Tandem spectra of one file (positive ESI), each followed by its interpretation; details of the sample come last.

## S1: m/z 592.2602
strong, 50-100%: 70.0660 [C4H8N+]; 197.1287 [C10H17N2O2+]; 159.0769 [C6H11N2O3+]; 86.0971 [C5H12N+]
medium, 15-50%: 136.0763 [C8H10NO+]; 70.0295 [C3H4NO+]; 182.0815 [C9H12NO3+]; 225.1241 [C11H17N2O3+]; 120.0812 [C8H10N+]; 110.0719 [C5H8N3+]; 72.0817 [C4H10N+]; 165.0551 [C9H9O3+]; 84.0451 [C4H6NO+]; 116.0711 [C5H10NO2+]; 213.1238 [C10H17N2O3+]
weak, 0-15%: 88.0402 [C3H6NO2+]; 187.0717 [C7H11N2O4+]; 411.1887 [C18H27N4O7+]; 340.1523 [C15H22N3O6+]; 141.0664 [C6H9N2O2+]; 383.1941 [C17H27N4O6+]; 229.1564; 86.0608 [C4H8NO+]; 223.1452 [C12H19N2O2+]; 133.0612 [C4H9N2O3+]; 294.1446; 113.0712 [C5H9N2O+]; 129.1025 [C6H13N2O+]; 91.8880; 84.0817 [C5H10N+]; 102.0553 [C4H8NO2+]; 215.1387; 111.0753; 546.6973; 147.1129 [C6H15N2O2+]; 98.1097
Interpretation: C27H38N5O10+; most likely C27H37N5O10 as [M+H]+. No structure assigned. Class: Polypeptides. Confidence 0.90. Observed at 5.4 min.

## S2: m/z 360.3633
strong, 50-100%: 360.3630 [precursor]
medium, 15-50%: 91.0549 [C7H7+]; 268.3006 [C18H38N+ (C7H8 lost)]; 58.0661 [C3H8N+]
weak, 0-15%: 116.0710; 85.1017; 330.2793; 176.0406; 343.8755; 70.0658; 52.0422
Interpretation: [M]+ of C25H46N: Cetalkonium, CCCCCCCCCCCCCCCC[N+](C)(C)Cc1ccccc1, or an isomer much like it. Class: Benzene and substituted derivatives. Confidence 0.97. Observed at 10.9 min.
Possible structures for C25H46N [M]+ (probability): Cetalkonium, CCCCCCCCCCCCCCCC[N+](C)(C)Cc1ccccc1 0.97; not listed 0.03

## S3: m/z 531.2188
strong, 50-100%: 70.0660 [C4H8N+]; 159.0921 [C10H11N2+]
medium, 15-50%: 303.0981 [C15H15N2O5+]; 294.1243 [C17H16N3O2+]; 184.1084 [C8H14N3O2+]; 125.0714 [C6H9N2O+]; 195.0768 [C9H11N2O3+]; 244.1300 [C10H18N3O4+]
weak, 0-15%: 130.0655 [C9H8N+]; 86.0972 [C5H12N+]; 320.1248 [C15H18N3O5+]; 132.0811 [C9H10N+]; 144.0811 [C10H10N+]; 256.1456 [C15H18N3O+]; 212.1034 [C9H14N3O3+]; 129.1026 [C6H13N2O+]; 398.1836; 170.0602 [C11H8NO+]; 284.1407 [C16H18N3O2+]; 72.0817 [C4H10N+]; 339.1463 [C18H19N4O3+]; 127.0870 [C6H11N2O+]; 147.0768 [C5H11N2O3+]; 173.0927 [C7H13N2O3+]; 188.0709 [C11H10NO2+]; 266.1300 [C16H16N3O+]; 381.1566; 155.0813 [C7H11N2O2+]; 86.0608 [C4H8NO+]; 417.1780 [C20H25N4O6+]; 120.0814 [C8H10N+]; 84.0817 [C5H10N+]; 167.0818 [C8H11N2O2+]; 194.0929; 234.0881; 322.1184
Interpretation: C24H31N6O8+; most likely C24H30N6O8 as [M+H]+. No structure assigned. Class: Polypeptides. Confidence 0.99. Observed at 3.7 min.
Possible structures for C24H30N6O8 [M+H]+ (probability): NC(=O)CC(N)C(=O)N1CCCC1C(=O)NC(Cc1c[nH]c2ccccc12)C(=O)NC(CC(=O)O)C(=O)O (in silico) 0.22; not listed 0.78

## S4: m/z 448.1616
strong, 50-100%: 107.0498 [C7H7O+]; 146.0816 [C6H12NO3+]; 102.0556 [C4H8NO2+]
medium, 15-50%: 223.0606 [C11H11O5+]; 70.0660 [C4H8N+]; 329.1005; 448.1607 [precursor]
weak, 0-15%: 430.1505 [C22H24NO8+ (H2O lost)]; 100.0765 [C5H10NO+]; 120.0661 [C4H10NO3+]; 74.0610 [C3H8NO+]; 56.0504 [C3H6N+]; 181.0497 [C9H9O4+]; 91.8892; 191.0340 [C10H7O4+]; 222.0235; 116.0713 [C5H10NO2+]; 195.0660 [C10H11O4+]; 327.1101; 72.0810; 328.6857; 84.0818; 174.0592; 84.0454; 243.1380
Interpretation: C22H26NO9+; most likely C22H25NO9 as [M+H]+. No structure assigned. Confidence 0.72. Observed at 6.6 min.

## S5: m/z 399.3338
strong, 50-100%: 399.3337 [precursor]
medium, 15-50%: 158.0929 [C6H12N3O2+]; 70.0660 [C4H8N+]; 175.1192 [C6H15N4O2+]
weak, 0-15%: 116.0709 [C5H10NO2+]; 340.2848 [C20H38NO3+ (CH5N3 lost)]; 112.0875 [C5H10N3+]; 115.0874 [C5H11N2O+]; 382.3102; 60.0566; 339.3012 [C20H39N2O2+ (CH4N2O lost)]; 95.0861 [C7H11+]; 71.0863 [C5H11+]; 114.1034 [C5H12N3+]; 81.0707 [C6H9+]; 57.0709 [C4H9+]; 72.0813 [C4H10N+]; 319.0276; 85.1017 [C6H13+]; 97.0767 [C5H9N2+]; 130.0979 [C5H12N3O+]; 71.0498 [C4H7O+]; 113.0710 [C5H9N2O+]; 124.0613; 67.0550 [C5H7+]
Interpretation: C21H43N4O3+; most likely C21H42N4O3 as [M+H]+. No structure assigned. Class: Carboxylic acids and derivatives. Confidence 0.99. Observed at 9.5 min.

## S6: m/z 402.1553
strong, 50-100%: 107.0497 [C7H7O+]; 402.1558 [precursor]
medium, 15-50%: 223.0970 [C12H15O4+]; 254.1029 [C12H16NO5+]; 329.1389 [C19H21O5+ (C2H3NO2 lost)]
weak, 0-15%: 86.0973 [C5H12N+]; 128.0709 [C6H10NO2+]; 139.0397 [C7H7O3+]; 243.1347; 91.8887; 193.0864 [C11H13O3+]; 175.0758 [C11H11O2+]; 208.0986; 204.0114; 70.0660 [C4H8N+]; 210.1131 [C11H16NO3+]; 222.0219; 181.0877; 181.0499 [C9H9O4+]; 124.0761 [C7H10NO+]; 74.0244 [C2H4NO2+]; 237.0760 [C12H13O5+]; 191.0710 [C11H11O3+]; 233.0822 [C13H13O4+]; 173.8844; 207.0662 [C11H11O4+]; 121.0661 [C8H9O+]; 116.0712 [C5H10NO2+]; 308.0252; 103.9852
Interpretation: C21H24NO7+; most likely C21H23NO7 as [M+H]+. No structure assigned. Confidence 0.91. Observed at 6.7 min.

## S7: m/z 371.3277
strong, 50-100%: 268.2640 [C17H34NO+]
medium, 15-50%: 177.0550; 84.0815 [C5H10N+]
weak, 0-15%: 137.0601 [C8H9O2+]; 145.0287; 371.3286 [precursor]; 308.2955; 130.0863
Interpretation: Ion formula probably C21H43N2O3+. Confidence 0.90. Observed at 10.2 min.

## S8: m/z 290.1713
strong, 50-100%: 86.0972 [C5H12N+]; 173.1289 [C8H17N2O2+]; 143.1183 [C7H15N2O+]
medium, 15-50%: 159.0768 [C6H11N2O3+]; 131.0819 [C5H11N2O2+]; 74.0609 [C3H8NO+]; 132.1023 [C6H14NO2+]
weak, 0-15%: 187.1445; 120.0660 [C4H10NO3+]; 201.1237 [C9H17N2O3+ (C3H7NO2 lost)]; 60.0453 [C2H6NO+]; 171.1131 [C8H15N2O2+]; 272.1609 [C12H22N3O4+ (H2O lost)]; 87.0560 [C3H7N2O+]; 177.0874; 189.1237 [C8H17N2O3+]; 72.0816 [C4H10N+]; 113.0715; 70.0660 [C4H8N+]; 86.0608; 75.0561; 219.1344 [C9H19N2O4+ (C3H5NO lost)]; 215.1394 [C10H19N2O3+ (C2H5NO2 lost)]; 157.1340 [C8H17N2O+]; 84.0452 [C4H6NO+]; 56.0504 [C3H6N+]; 128.1073 [C7H14NO+]; 84.0816 [C5H10N+]; 129.1027; 83.0611; 102.0555 [C4H8NO2+]; 203.1395 [C9H19N2O3+ (C3H5NO2 lost)]; 101.0716
Interpretation: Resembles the [M+H]+ spectrum of Ser-Ile (CCC(C)C(NC(=O)C(N)CO)C(=O)O, m/z 219.1339); the precursor differs by +C3H5NO. So [M+H]+ of C12H23N3O5. Treat the relationship as a lead only. Observed at 1.0 min.

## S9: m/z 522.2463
strong, 50-100%: 70.0660 [C4H8N+]; 182.0640 [C9H12NOS+]; 212.0744 [C10H14NO2S+]; 248.0957 [C10H18NO4S+]; 229.1552 [C11H21N2O3+]; 438.2068 [C21H32N3O5S+ (CH8O4 lost)]
medium, 15-50%: 164.0711 [C9H10NO2+]; 86.0972 [C5H12N+]; 486.2279 [C22H36N3O7S+ (2 H2O lost)]; 200.0923 [C9H14NO4+]; 104.0536 [C4H10NS+]; 230.0852 [C10H16NO3S+]; 86.0608 [C4H8NO+]; 134.0604 [C8H8NO+]; 136.0761 [C8H10NO+]; 81.0342 [C5H5O+]
weak, 0-15%: 129.1026 [C6H13N2O+]; 84.0815 [C5H10N+]; 302.1713 [C13H24N3O5+]; 56.0504 [C3H6N+]; 468.2168 [C22H34N3O6S+ (3 H2O lost)]; 61.0114 [C2H5S+]; 209.1291 [C11H17N2O2+]; 120.0814 [C8H10N+]; 111.0445 [C6H7O2+]; 360.1953 [C16H30N3O4S+]; 171.0766 [C7H11N2O3+]; 72.0817 [C4H10N+]; 110.0720 [C5H8N3+]; 143.0819 [C6H11N2O2+]; 98.0607 [C5H8NO+]; 279.1161 [C14H19N2O2S+]; 258.0805 [C11H16NO4S+]; 84.0451 [C4H6NO+]; 116.0712 [C5H10NO2+]; 210.0586 [C10H12NO2S+]
Interpretation: C22H40N3O9S+; most likely C22H39N3O9S as [M+H]+. No structure assigned. Class: Carboxylic acids and derivatives. Confidence 0.94. Observed at 3.4 min.
Possible structures for C22H39N3O9S [M+H]+ (probability): CSCCC(NCC(=O)C(O)C(O)C(O)CO)C(=O)N1CCCC1C(=O)NC(CC(C)C)C(=O)O (in silico) 0.06; CCC(C)C(NC(=O)C1CCCN1C(=O)C(CCSC)NCC(=O)C(O)C(O)C(O)CO)C(=O)O (in silico) 0.05; not listed 0.89

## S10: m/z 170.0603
strong, 50-100%: 170.0604 [precursor]
medium, 15-50%: 142.0655 [C10H8N+ (CO lost)]
weak, 0-15%: 115.0547 [C9H7+ (C2HNO lost)]; 152.0906; 86.0972; 160.0762
Interpretation: Ion formula C11H8NO+; adduct and structure open. Confidence 1.00. Observed at 1.3 min.
Possible structures for C11H9NO2 [M+H-H2O]+ (probability): Indoleacrylic acid, O=C(O)C=Cc1c[nH]c2ccccc12 0.30; not listed 0.70

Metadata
Species: Bacteroides vulgatus
Acquired on: Q Exactive
Preparation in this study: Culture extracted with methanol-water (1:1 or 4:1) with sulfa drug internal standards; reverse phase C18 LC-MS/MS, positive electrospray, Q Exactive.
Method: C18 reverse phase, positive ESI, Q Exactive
Strain: ATCC 8482
Extract: methanol-water 1:1
Time: 6 h
Treatment: chemical mixture added
Dataset: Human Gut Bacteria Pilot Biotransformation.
Tags: biotransformation, hamburger
MassIVE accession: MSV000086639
